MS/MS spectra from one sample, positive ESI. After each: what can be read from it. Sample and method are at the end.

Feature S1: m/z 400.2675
85.029=100% C4H5O2+
91.056=10%
93.066=8%
95.089=7%
97.065=11% C6H9O+
104.047=5%
105.069=10% C8H9+
107.085=9% C8H11+
113.093=5%
119.086=22% C9H11+
121.064=6% C8H9O+
123.080=20% C8H11O+
124.082=6%
128.059=6%
129.076=9%
131.085=7% C10H11+
133.097=14%
137.097=9%
143.084=8% C11H11+
144.102=33% C7H14NO2+
161.132=11% C12H17+
175.116=13%
175.145=31%
176.150=12%
181.175=6%
185.132=49% C14H17+
186.135=11%
189.166=6%
193.156=7%
203.142=40% C14H19O+
221.154=44% C14H21O2+
225.099=8%
229.166=6%
295.193=5%
323.187=9% C18H27O5+ loss of C3H11NO
400.267=43% precursor
ID: acylcarnitine; CAR 14:2;O2; C21H37NO6; [M+H]+. Retention 295 s.

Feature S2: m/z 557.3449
86.095=4%
95.088=8%
109.101=6% C8H13+
113.023=5% C5H5O3+
123.044=93% C7H7O2+
124.049=10%
137.058=14%
147.044=49% C9H7O2+
149.059=8% C9H9O2+
161.057=9%
163.073=7%
165.093=4%
175.075=6% C11H11O2+
189.050=8%
217.047=6%
233.082=8% C13H13O4+
245.044=7% C13H9O5+
263.197=4%
269.103=5% C13H17O6+
277.070=4% C14H13O6+
293.198=5%
333.213=4%
333.277=22% C22H37O2+
334.275=11%
361.272=100% C23H37O3+
362.275=17%
363.276=6%
379.304=5%
380.289=4%
381.276=11% C26H37O2+
385.277=9%
409.274=11% C27H37O3+
426.270=6%
427.278=7%
437.274=6%
444.284=7%
ID: The ion is C33H49O7+. Confidence 0.90. Retention 379 s.

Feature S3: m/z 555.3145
123.045=100% C7H7O2+
123.117=4%
124.046=4%
137.059=11% C8H9O2+
145.103=4%
147.042=47%
148.048=5%
149.059=6% C9H9O2+
150.063=4%
151.074=4% C9H11O2+
161.059=10% C10H9O2+
163.074=4%
171.087=4%
175.077=5%
184.071=4%
187.149=4%
189.055=11% C11H9O3+
203.072=5%
217.051=5%
229.126=4%
233.088=7%
251.109=3%
261.181=4%
333.272=14%
361.272=93% C23H37O3+
362.274=29%
363.282=4%
379.277=8%
380.287=4%
381.281=4% C26H37O2+
385.276=13% C25H37O3+
386.287=4%
399.295=4%
426.281=6%
427.277=7%
437.259=9%
ID: C29H47O10+; most likely C29H46O10 as [M+H]+. No structure assigned. Confidence 0.93. Retention 380 s.

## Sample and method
Source: Mus musculus
Acquired on: maXis
Background: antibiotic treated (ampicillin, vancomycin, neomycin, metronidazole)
Material: ileum
Health: healthy
Extract: methanol-water (7:3)
Method: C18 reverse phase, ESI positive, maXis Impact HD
Treatment: gavage of Taurocholic acid
Data set: Antibiotic Mice All Tissue
